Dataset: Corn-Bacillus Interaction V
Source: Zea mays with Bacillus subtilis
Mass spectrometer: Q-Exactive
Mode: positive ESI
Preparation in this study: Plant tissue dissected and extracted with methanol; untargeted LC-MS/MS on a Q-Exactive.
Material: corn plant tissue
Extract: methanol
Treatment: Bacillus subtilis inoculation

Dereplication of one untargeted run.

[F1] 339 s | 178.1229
178.123 100 precursor
164.043 2
150.055 5
138.104 2
137.084 4
136.089 2
122.061 1
121.077 1
120.054 4
119.049 43 C8H7O+ loss of C3H9N
96.057 2
95.061 1
91.054 14 C7H7+ loss of C4H9NO
88.022 6
What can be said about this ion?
The ion is C11H16NO+.

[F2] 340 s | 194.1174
194.118 100 precursor
178.099 1
178.053 2
152.120 2
151.098 1
150.057 1
149.062 3
136.087 5
136.048 5
135.044 48 C8H7O2+ loss of C3H9N
133.088 4
113.965 4
107.050 2
89.060 18
What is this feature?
The ion is C11H16NO2+.

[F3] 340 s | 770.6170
611.430 5
591.555 4
590.551 8 C38H72NO3+
574.554 4 C38H72NO2+
573.544 9 C35H73O5+
572.541 15 C38H70NO2+
280.263 8 C18H34NO+
263.256 20
262.253 100 C18H32N+
250.253 7 C17H32N+
121.101 5 C9H13+
95.086 5 C7H11+
94.065 4 C6H8N+
81.070 4 C6H9+
Annotation?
C44H84NO9+; most likely C44H83NO9 as [M+H]+. No structure assigned. Likely class: Sphingolipids.

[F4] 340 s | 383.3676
383.367 100 precursor
175.148 24 C13H19+
161.133 52 C12H17+
149.133 24 C11H17+
147.117 63 C11H15+
135.117 40 C10H15+
133.101 16 C10H13+
123.117 18 C9H15+
121.101 15 C9H13+
109.101 36 C8H13+
97.101 17 C7H13+
95.086 35 C7H11+
83.086 15 C6H11+
81.070 24 C6H9+
Annotation?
The ion is C28H47+. Likely class: Steroids and steroid derivatives.
Structure candidates, most likely first: Campesterol, CC(C)C(C)CCC(C)C1CCC2C3CC=C4CC(O)CCC4(C)C3CCC12C as [M+H-H2O]+ 26%; 6alpha-hydroxycampestanol, CC(C)C(C)CCC(C)C1CCC2C3CC(O)C4CC(O)CCC4(C)C3CCC12C as [M+H-2H2O]+ 4%; not listed 70%

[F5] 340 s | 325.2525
201.167 39
169.101 65 C13H13+
159.117 44 C12H15+
145.101 94 C11H13+
137.096 43 C9H13O+
133.101 43 C10H13+
121.101 76 C9H13+
119.086 98 C9H11+
111.081 73 C7H11O+
109.101 41 C8H13+
107.086 55 C8H11+
105.070 100 C8H9+
95.086 86 C7H11+
81.070 52 C6H9+
Identity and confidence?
Tentative composition C23H33O+.

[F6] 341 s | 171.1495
171.149 100 precursor
130.063 3
129.989 1
100.113 1
90.075 1
89.071 70 C3H9N2O+ loss of C6H10
84.090 1
83.086 12 C6H11+ loss of C3H8N2O
Annotation?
C9H19N2O+; most likely C9H18N2O as [M+H]+. No structure assigned.
Structure candidates for C9H18N2O [M+H]+, most likely first: 2-amino-N-cyclohexylpropanamide, CC(N)C(=O)NC1CCCCC1 8%; 2-(methylamino)-N-(1-methylcyclopentyl)acetamide, CNCC(=O)NC1(C)CCCC1 4%; 1-Cyclohexyl-3-ethylurea, CCNC(=O)NC1CCCCC1 4%; not listed 84%

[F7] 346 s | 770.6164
590.550 6 C38H72NO3+
573.544 7
572.541 16 C38H70NO2+
280.263 7 C18H34NO+
263.257 20
262.253 100 C18H32N+
250.253 7 C17H32N+
121.101 5 C9H13+
119.086 4 C9H11+
117.091 6 C6H13O2+
102.068 6
94.065 5 C6H8N+
93.070 5 C7H9+
81.070 5 C6H9+
What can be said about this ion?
C44H84NO9+; most likely C44H83NO9 as [M+H]+. No structure assigned. Likely class: Sphingolipids.

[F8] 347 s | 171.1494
171.149 100 precursor
130.063 3
100.113 1
100.025 2
90.075 4
89.071 75 C3H9N2O+ loss of C6H10
83.086 11 C6H11+ loss of C3H8N2O
Which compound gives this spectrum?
C9H19N2O+; most likely C9H18N2O as [M+H]+. No structure assigned.
Structure candidates for C9H18N2O [M+H]+, most likely first: 2-amino-N-cyclohexylpropanamide, CC(N)C(=O)NC1CCCCC1 8%; 2-(methylamino)-N-(1-methylcyclopentyl)acetamide, CNCC(=O)NC1(C)CCCC1 4%; 1-Cyclohexyl-3-ethylurea, CCNC(=O)NC1CCCCC1 4%; not listed 84%

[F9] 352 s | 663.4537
663.454 7 precursor
608.395 17
607.392 29 C38H56O4P+ loss of C4H8
552.332 23
551.329 49 C34H48O4P+
497.274 5
496.270 37
495.266 100 C30H40O4P+
440.207 20
439.204 61 C26H32O4P+
384.144 10
383.141 40 C22H24O4P+
328.082 4
327.078 25 C18H16O4P+
What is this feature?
Putatively Tris(2,4-di-tert-butylphenyl)phosphate (C42H63O4P, [M+H]+): CC(C)(C)c1ccc(OP(=O)(Oc2ccc(C(C)(C)C)cc2C(C)(C)C)Oc2ccc(C(C)(C)C)cc2C(C)(C)C)c(C(C)(C)C)c1. Belongs to Organic phosphoric acids and derivatives.

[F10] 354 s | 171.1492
171.149 100 precursor
130.063 5
129.989 1
100.113 1
90.075 2
89.071 78 C3H9N2O+ loss of C6H10
83.087 12 C6H11+ loss of C3H8N2O
What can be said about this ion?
C9H19N2O+; most likely C9H18N2O as [M+H]+. No structure assigned.
Structure candidates for C9H18N2O [M+H]+, most likely first: 2-amino-N-cyclohexylpropanamide, CC(N)C(=O)NC1CCCCC1 8%; 2-(methylamino)-N-(1-methylcyclopentyl)acetamide, CNCC(=O)NC1(C)CCCC1 4%; 1-Cyclohexyl-3-ethylurea, CCNC(=O)NC1CCCCC1 4%; not listed 84%

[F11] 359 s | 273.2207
273.221 100 precursor
241.195 33 C18H25+ loss of CH4O
201.167 14
185.133 27 C14H17+ loss of C5H12O
171.117 47 C13H15+
159.117 32 C12H15+
157.103 18
145.103 21
133.103 15
125.098 17
105.071 16 C8H9+
99.081 33 C6H11O+
93.071 19 C7H9+
85.065 78 C5H9O+
Best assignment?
The ion is C19H29O+.

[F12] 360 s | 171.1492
171.149 100 precursor
130.062 2
112.960 1
90.075 2
89.071 77 C3H9N2O+ loss of C6H10
83.086 12 C6H11+ loss of C3H8N2O
What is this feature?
C9H19N2O+; most likely C9H18N2O as [M+H]+. No structure assigned.

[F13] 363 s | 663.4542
663.454 8 precursor
608.395 17
607.392 32 C38H56O4P+ loss of C4H8
552.332 24
551.329 56 C34H48O4P+
497.273 5
496.270 37
495.266 100 C30H40O4P+
440.207 17
439.204 54 C26H32O4P+
384.144 8
383.141 32 C22H24O4P+
328.081 3
327.078 18 C18H16O4P+
What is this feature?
Level 2: Tris(2,4-di-tert-butylphenyl)phosphate | C42H63O4P | [M+H]+ | CC(C)(C)c1ccc(OP(=O)(Oc2ccc(C(C)(C)C)cc2C(C)(C)C)Oc2ccc(C(C)(C)C)cc2C(C)(C)C)c(C(C)(C)C)c1. (Organic phosphoric acids and derivatives)

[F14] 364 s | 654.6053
637.597 60
636.593 100 C40H78NO4+ loss of H2O
619.588 12
618.585 21 C40H76NO3+ loss of 2 H2O
298.274 25 C18H36NO2+
281.267 15
280.263 68 C18H34NO+
263.261 17
262.253 82 C18H32N+
245.227 14 C18H29+
133.103 12
121.101 12 C9H13+
95.086 21 C7H11+
81.070 19 C6H9+
Best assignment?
The ion is C40H80NO5+. Likely class: Sphingolipids.

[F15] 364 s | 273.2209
273.221 91 precursor
241.196 32 C18H25+ loss of CH4O
185.133 27 C14H17+ loss of C5H12O
173.135 13
171.117 49 C13H15+
159.117 28 C12H15+
157.104 29
145.101 22 C11H13+
133.103 15
125.096 19 C8H13O+
119.087 17
99.081 29 C6H11O+
95.087 17 C7H11+
85.065 100 C5H9O+
Which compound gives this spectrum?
The ion is C19H29O+.

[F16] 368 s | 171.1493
171.149 100 precursor
134.112 1
130.063 3
127.958 1
100.113 1
90.075 3
90.070 1
89.071 71 C3H9N2O+ loss of C6H10
83.086 8 C6H11+ loss of C3H8N2O
81.868 1
Identity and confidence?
C9H19N2O+; most likely C9H18N2O as [M+H]+. No structure assigned.
Structure candidates for C9H18N2O [M+H]+, most likely first: 2-amino-N-cyclohexylpropanamide, CC(N)C(=O)NC1CCCCC1 8%; 2-(methylamino)-N-(1-methylcyclopentyl)acetamide, CNCC(=O)NC1(C)CCCC1 4%; 1-Cyclohexyl-3-ethylurea, CCNC(=O)NC1CCCCC1 4%; not listed 84%

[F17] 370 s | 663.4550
608.394 16
607.392 25 C38H56O4P+ loss of C4H8
553.345 6
552.331 20
551.329 45 C34H48O4P+
497.282 5
496.270 37
495.266 100 C30H40O4P+
440.207 21
439.204 65 C26H32O4P+
384.145 10
383.141 48 C22H24O4P+
328.086 6
327.078 23 C18H16O4P+
Identity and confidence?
[M+H]+ of Tris(2,4-di-tert-butylphenyl)phosphate (C42H63O4P); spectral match. CC(C)(C)c1ccc(OP(=O)(Oc2ccc(C(C)(C)C)cc2C(C)(C)C)Oc2ccc(C(C)(C)C)cc2C(C)(C)C)c(C(C)(C)C)c1. Compound class: Organic acids and derivatives > Organic phosphoric acids and derivatives.

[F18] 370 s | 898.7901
602.523 43
601.520 100 C39H69O4+
600.504 28
599.504 55 C39H67O4+
339.115 16
135.117 23 C10H15+
123.118 17
121.101 23 C9H13+
109.101 34 C8H13+
107.087 17 C8H11+
95.086 64 C7H11+
93.071 23 C7H9+
83.086 28 C6H11+
81.070 57 C6H9+
Identity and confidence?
[M+NH4]+ of TG 54:5, C57H100O6 (rule-based lipid annotation).

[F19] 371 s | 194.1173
194.118 100 precursor
178.100 1
152.120 1
151.099 1
149.110 1
149.061 1
136.089 7 C9H12O+•
136.049 5
135.093 3
135.044 54 C8H7O2+ loss of C3H9N
133.088 5
111.093 1
107.050 2
89.060 16
Annotation?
The ion is C11H16NO2+.
Structure candidates for C11H16NO2 [M]+, most likely first: (4-carboxyphenyl)methyl-trimethylazanium, C[N+](C)(C)Cc1ccc(C(=O)O)cc1 41%; not listed 59%

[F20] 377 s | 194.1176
194.118 100 precursor
153.115 1
152.119 2
149.061 1
136.088 3
136.049 5
135.092 1
135.044 53 C8H7O2+ loss of C3H9N
133.088 3
121.064 1
111.093 1
109.077 1
107.050 3
89.060 10
Annotation?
The ion is C11H16NO2+.

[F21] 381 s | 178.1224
178.122 100 precursor
162.105 2
161.110 2
138.104 2
138.093 1
137.082 3
136.089 2
121.066 1
120.054 5
119.049 50 C8H7O+ loss of C3H9N
97.077 2
92.058 1
91.054 15 C7H7+ loss of C4H9NO
88.022 3
What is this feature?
The ion is C11H16NO+.

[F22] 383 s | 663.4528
663.455 61 precursor
608.394 31
607.391 74 C38H56O4P+ loss of C4H8
552.333 42
551.328 100 C34H48O4P+
496.269 24
495.266 63 C30H40O4P+
439.203 41 C26H32O4P+
387.162 15
383.149 17
369.152 5
345.168 12
327.081 7
289.101 4
Which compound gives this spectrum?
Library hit: Tris(2,4-di-tert-butylphenyl)phosphate; C42H63O4P; [M+H]+; CC(C)(C)c1ccc(OP(=O)(Oc2ccc(C(C)(C)C)cc2C(C)(C)C)Oc2ccc(C(C)(C)C)cc2C(C)(C)C)c(C(C)(C)C)c1. Belongs to Organic phosphoric acids and derivatives.

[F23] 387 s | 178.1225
178.122 100 precursor
162.104 1
161.110 1
138.104 3
138.094 1
137.109 2
137.084 2
136.089 1
121.065 1
120.053 5
119.049 45 C8H7O+ loss of C3H9N
97.077 2
91.054 13 C7H7+ loss of C4H9NO
88.022 3
Identity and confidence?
The ion is C11H16NO+.

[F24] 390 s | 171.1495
171.149 100 precursor
130.062 2
129.989 10
128.145 1
101.116 2
100.112 25 C6H14N+ loss of C3H5NO
90.977 2
90.075 2
89.071 75 C3H9N2O+ loss of C6H10
83.087 12 C6H11+ loss of C3H8N2O
Identity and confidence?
C9H19N2O+; most likely C9H18N2O as [M+H]+. No structure assigned.
Structure candidates for C9H18N2O [M+H]+, most likely first: 1-Cyclohexyl-3-ethylurea, CCNC(=O)NC1CCCCC1 24%; 2-amino-N-cyclohexylpropanamide, CC(N)C(=O)NC1CCCCC1 7%; not listed 69%

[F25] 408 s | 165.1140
165.114 47 precursor
149.081 9 C7H9N4+ loss of CH4
149.071 1
148.087 28 C8H10N3+ loss of NH3
147.092 3
125.107 2
125.082 44 C5H9N4+ loss of C3H4
125.071 8
124.087 100 C6H10N3+ loss of C2H3N
123.092 4 C7H11N2+ loss of CH2N2
107.060 4 C6H7N2+ loss of C2H6N2
84.045 2
83.061 30 C4H7N2+ loss of C4H6N2
82.066 2
Which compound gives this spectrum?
The ion is C8H13N4+.
